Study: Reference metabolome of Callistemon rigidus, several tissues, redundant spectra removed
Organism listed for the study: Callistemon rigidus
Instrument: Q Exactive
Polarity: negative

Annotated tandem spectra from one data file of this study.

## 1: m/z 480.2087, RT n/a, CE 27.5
61.9883:100 139.0403:13[C7H7O3-] 167.0351:9[C8H7O4-] 59.0138:7[C2H3O2-] 125.0246:6[C6H5O3-] 169.0143:5[C7H5O5-] 123.0454:5[C7H7O2-]
-> Formula only (level 4): ion C20H34NO12-; adduct uncertain.

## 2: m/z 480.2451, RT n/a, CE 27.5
437.2393:100[C20H37O10- loss of HNCO] 61.9883:99 291.1816:83[C14H27O6-] 101.0244:46[C4H5O3-] 71.0139:33[C3H3O2-] 59.0138:27[C2H3O2-] 73.0296:24[C3H5O2-] 85.0294:18[C4H5O2-] 161.0454:17[C6H9O5-] 113.0246:16[C5H5O3-] 83.0141:15[C4H3O2-] 164.0481:13[C9H8O3-•] 109.0293:10[C6H5O2-] 108.0219:10 135.0455:10[C8H7O2-] 179.0713:9[C10H11O3-] 149.0243:8[C8H5O3-] 99.0087:8[C4H3O3-] 436.3146:8 301.1072:8 137.0239:7[C7H5O3-] 151.0404:7[C8H7O3-]
-> Ion formula probably C21H38NO11-.

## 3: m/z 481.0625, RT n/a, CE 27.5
300.9990:100 481.0621:64[C20H17O14- (precursor)] 275.0198:50[C13H7O7-] 229.0144:15 257.0096:13 203.0350:6[C11H7O4-] 302.0021:6 258.0163:6 201.0196:5
-> Ion C20H17O14-, likely [M-H]- of C20H18O14; structure open.

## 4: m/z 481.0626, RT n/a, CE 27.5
300.9991:100 481.0626:57[C20H17O14- (precursor)] 275.0198:50[C13H7O7-] 229.0142:15 257.0092:11 203.0350:7[C11H7O4-] 302.0027:5 201.0195:5 231.0299:5[C12H7O5-] 258.0163:4 185.0241:4
-> Ion C20H17O14-, likely [M-H]- of C20H18O14; structure open. Likely class: Tannins.

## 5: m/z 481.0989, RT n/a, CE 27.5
169.0143:100[C7H5O5-] 437.1088:93[C20H21O11- loss of CO2] 125.0245:79[C6H5O3-] 481.0988:73[C21H21O13- (precursor)] 463.0886:53[C21H19O12- loss of H2O] 123.0089:26 151.0037:25 123.0452:21[C7H7O2-] 313.0569:21[C13H13O9-] 122.0374:15[C7H6O2-•] 139.0037:15 107.0138:15 71.0138:11[C3H3O2-] 168.0061:10 438.1111:8 140.0120:6 111.0090:6[C5H3O3-] 85.0295:6[C4H5O2-] 95.0140:5[C5H3O2-] 113.0246:5[C5H5O3-] 149.0243:5[C8H5O3-] 464.0896:4
-> Ion C21H21O13-, likely [M-H]- of C21H22O13; structure open.

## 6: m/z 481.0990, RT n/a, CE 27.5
169.0144:100[C7H5O5-] 437.1093:96[C20H21O11- loss of CO2] 125.0246:72[C6H5O3-] 481.0991:71[C21H21O13- (precursor)] 463.0893:50[C21H19O12- loss of H2O] 123.0089:28 313.0571:21[C13H13O9-] 151.0039:20 123.0455:18[C7H7O2-] 107.0141:15 122.0375:14[C7H6O2-•] 139.0042:14 168.0063:11[C7H4O5-•] 71.0138:10[C3H3O2-] 438.1121:10 140.0116:10 111.0091:7[C5H3O3-] 109.0295:6[C6H5O2-] 136.9885:5 167.0347:5[C8H7O4-] 95.0141:5[C5H3O2-] 149.0248:4[C8H5O3-]
-> Ion C21H21O13-, likely [M-H]- of C21H22O13; structure open.

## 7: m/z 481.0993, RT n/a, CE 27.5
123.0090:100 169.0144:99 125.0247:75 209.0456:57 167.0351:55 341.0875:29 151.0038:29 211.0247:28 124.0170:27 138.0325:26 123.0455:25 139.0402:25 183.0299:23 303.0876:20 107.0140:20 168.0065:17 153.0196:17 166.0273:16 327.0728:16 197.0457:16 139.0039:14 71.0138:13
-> Unknown.

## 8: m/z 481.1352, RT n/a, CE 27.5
169.0144:100[C7H5O5-] 125.0246:80[C6H5O3-] 167.0714:58[C9H11O3-] 481.1331:54[C22H25O12- (precursor)] 313.0569:24[C13H13O9-] 123.0090:9 107.0139:7 331.0679:7[C13H15O10-] 167.0352:7[C8H7O4-] 168.0064:7 122.0377:6 139.0037:5 151.0036:5 124.0168:4
-> Ion formula C22H25O12-; adduct and structure open.

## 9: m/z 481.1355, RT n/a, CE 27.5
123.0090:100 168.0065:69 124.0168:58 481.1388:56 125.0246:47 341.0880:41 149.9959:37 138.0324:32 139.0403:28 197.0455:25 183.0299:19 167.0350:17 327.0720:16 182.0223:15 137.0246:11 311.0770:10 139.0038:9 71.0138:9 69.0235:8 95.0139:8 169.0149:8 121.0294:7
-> No confident match or formula.

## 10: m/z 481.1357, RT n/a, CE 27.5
311.0775:100[C14H15O8-] 167.0350:78[C8H7O4-] 123.0091:75 153.0195:72[C7H5O4-] 168.0065:64[C7H4O5-•] 154.0275:57[C7H6O4-•] 139.0039:56 125.0246:55[C6H5O3-] 124.0167:54[C6H4O3-•] 169.0510:40[C8H9O4-] 341.0876:37[C15H17O9-] 120.9967:33 139.0404:27[C7H7O3-] 149.9959:26 123.0453:25[C7H7O2-] 152.0114:23[C7H4O4-•] 197.0456:23[C9H9O5-] 71.0139:18[C3H3O2-] 137.0247:18[C7H5O3-] 108.0219:18[C6H4O2-•] 138.0327:16[C7H6O3-•] 111.0094:15[C5H3O3-]
-> Ion formula C22H25O12-; adduct and structure open. Likely class: Tannins.

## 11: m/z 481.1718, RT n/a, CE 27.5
481.1706:100[C23H29O11- (precursor)] 108.0218:75[C6H4O2-•] 152.0116:69[C7H4O4-•] 109.0297:49[C6H5O2-] 153.0195:22[C7H5O4-] 182.9935:14 137.0246:12[C7H5O3-] 93.0346:9[C6H5O-] 139.0040:8 198.0171:7 85.0295:6[C4H5O2-] 95.0139:5[C5H3O2-] 123.0091:5 140.0114:4 164.9830:4 71.0138:4[C3H3O2-] 125.0245:3[C6H5O3-] 361.0794:3[C14H17O11-]
-> Ion C23H29O11-, likely [M-H]- of C23H30O11; structure open.
Chance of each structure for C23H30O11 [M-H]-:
  CC(C)(O)C1CC=C(C(=O)OCC2OC(Oc3ccc(O)c(C(=O)O)c3)C(O)C(O)C2O)CC1 (in silico) (0.15)
  none of these (0.85)

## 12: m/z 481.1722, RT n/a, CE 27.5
481.1721:100[C23H29O11- (precursor)] 152.0117:71[C7H4O4-•] 108.0218:62[C6H4O2-•] 109.0297:50[C6H5O2-] 153.0196:22[C7H5O4-] 120.9966:15 71.0139:6[C3H3O2-] 315.0728:5[C13H15O9-] 85.0296:5[C4H5O2-] 123.0093:4 357.0634:4 113.0244:4[C5H5O3-] 167.0351:4[C8H7O4-] 217.0146:4 101.0245:4[C4H5O3-] 95.0141:4[C5H3O2-] 189.0190:4 125.0247:3[C6H5O3-] 341.0670:3 57.0345:3[C3H5O-]
-> Ion C23H29O11-, likely [M-H]- of C23H30O11; structure open. Likely class: Saccharolipids.
Chance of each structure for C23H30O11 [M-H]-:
  CC(C)(O)C1CC=C(C(=O)OCC2OC(Oc3ccc(O)c(C(=O)O)c3)C(O)C(O)C2O)CC1 (in silico) (0.15)
  none of these (0.85)

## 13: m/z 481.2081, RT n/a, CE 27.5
481.2086:100[C24H33O10- (precursor)] 155.1079:83[C9H15O2-] 199.0977:23[C10H15O4-] 137.0972:18[C9H13O-] 59.0138:11[C2H3O2-] 119.0503:7[C8H7O-] 71.0139:7[C3H3O2-] 61.9883:6 135.0817:6[C9H11O-] 89.0246:5[C3H5O3-] 181.0873:5[C10H13O3-] 241.1090:5[C12H17O5-] 73.0294:4[C3H5O2-] 153.0194:4[C7H5O4-] 137.0609:4[C8H9O2-] 101.0244:3[C4H5O3-]
-> Ion C24H33O10-, likely [M-H]- of C24H34O10; structure open.
Chance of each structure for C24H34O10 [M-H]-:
  CC(=CCCC(C)CC(=O)O)C(=O)OCC1OC(OCCc2ccc(O)cc2)C(O)C(O)C1O (in silico) (0.12)
  none of these (0.88)

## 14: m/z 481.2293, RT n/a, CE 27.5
275.1502:100[C13H23O6-] 421.2082:92[C19H33O10- loss of C2H4O2] 59.0138:74[C2H3O2-] 101.0245:54[C4H5O3-] 71.0139:43[C3H3O2-] 85.0297:28[C4H5O2-] 113.0246:24[C5H5O3-] 61.9883:22 73.0296:21[C3H5O2-] 108.0218:21[C6H4O2-•] 161.0460:18[C6H9O5-] 83.0138:18[C4H3O2-] 152.0115:18[C7H4O4-•] 109.0298:17[C6H5O2-] 120.9966:16 89.0245:15[C3H5O3-] 153.0195:14[C7H5O4-] 125.0247:11[C6H5O3-] 99.0088:9[C4H3O3-] 137.0248:8[C7H5O3-] 422.2122:7 95.0138:7[C5H3O2-]
-> Ion formula C21H37O12-; adduct and structure open.

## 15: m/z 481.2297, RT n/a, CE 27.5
421.2083:100[C19H33O10- loss of C2H4O2] 59.0138:68[C2H3O2-] 275.1503:63[C13H23O6-] 71.0138:41[C3H3O2-] 101.0245:36[C4H5O3-] 85.0296:20[C4H5O2-] 73.0295:17[C3H5O2-] 113.0245:16[C5H5O3-] 137.0245:16[C7H5O3-] 161.0457:16[C6H9O5-] 125.0245:14[C6H5O3-] 89.0245:12[C3H5O3-] 83.0140:11[C4H3O2-] 111.0091:9[C5H3O3-] 139.0401:9[C7H7O3-] 61.9884:8 99.0091:8[C4H3O3-] 167.0352:8[C8H7O4-] 120.9968:8 169.0145:7[C7H5O5-] 209.0459:7[C10H9O5-] 422.2106:7
-> Ion formula C21H37O12-; adduct and structure open.

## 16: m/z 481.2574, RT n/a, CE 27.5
245.0432:100[C6H14O8P-] 253.2173:58[C16H29O2-] 152.9962:49[C3H6O5P-] 78.9591:39[O3P-] 171.0070:12[C3H8O6P-] 437.3053:9 254.2198:4
-> Level 3: LPG 16:1 | C22H43O9P | [M-H]-.

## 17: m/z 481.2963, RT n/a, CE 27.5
407.2957:100[C28H39O2- loss of C2H2O3] 437.3070:50[C29H41O3- loss of CO2] 319.2278:20[C20H31O3-] 408.3001:10 438.3076:6 69.0898:5 96.9603:5 377.2482:5[C26H33O2-] 69.0941:5
-> Ion formula C30H41O5-; adduct and structure open.

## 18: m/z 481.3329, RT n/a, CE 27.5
409.3114:100[C28H41O2- loss of C3H4O2] 352.2406:16[C24H32O2-•] 481.3326:14[C31H45O4- (precursor)] 337.2173:11[C23H29O2-] 410.3144:11 68.9730:6 408.3014:4
-> Ion formula C31H45O4-; adduct and structure open.

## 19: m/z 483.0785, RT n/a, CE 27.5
125.0246:100[C6H5O3-] 169.0144:65[C7H5O5-] 168.0066:63[C7H4O5-•] 331.0673:56 139.0038:35 149.9960:27 124.0167:23[C6H4O3-•] 123.0090:23 154.0273:22 313.0564:21 140.0117:19[C6H4O4-•] 107.0139:14 183.0303:12 151.0040:12 439.0874:11 169.0503:9 111.0087:7[C5H3O3-] 327.0721:6 71.0140:6[C3H3O2-] 155.0350:5 141.0195:5[C6H5O4-] 97.0295:5[C5H5O2-]
-> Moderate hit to [3,4,5-trihydroxy-6-(3,4,5-trihydroxybenzoyl)oxyoxan-2-yl]methyl 3,4,5-trihydroxybenzoate, O=C(OCC1OC(OC(=O)c2cc(O)c(O)c(O)c2)C(O)C(O)C1O)c1cc(O)c(O)c(O)c1; C20H20O14 as [M-H]-. The formula is firmer than the structure. Class: Tannins.

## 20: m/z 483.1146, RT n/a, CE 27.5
483.1146:100[C21H23O13- (precursor)] 169.0144:39[C7H5O5-] 125.0246:36[C6H5O3-] 139.0038:34 154.0273:18[C7H6O4-•] 123.0090:17 140.0116:16[C6H4O4-•] 183.0296:11[C8H7O5-] 107.0139:11 169.0508:9[C8H9O4-] 151.0037:8 168.0065:8[C7H4O5-•] 327.0723:8[C14H15O9-] 313.0561:8[C13H13O9-] 111.0088:6[C5H3O3-] 155.0355:6[C7H7O4-] 71.0139:5[C3H3O2-] 141.0199:5[C6H5O4-] 153.0196:5[C7H5O4-] 136.9881:4 139.0404:4[C7H7O3-] 285.0614:3[C12H13O8-]
-> Ion formula C21H23O13-; adduct and structure open. Likely class: Organooxygen compounds.
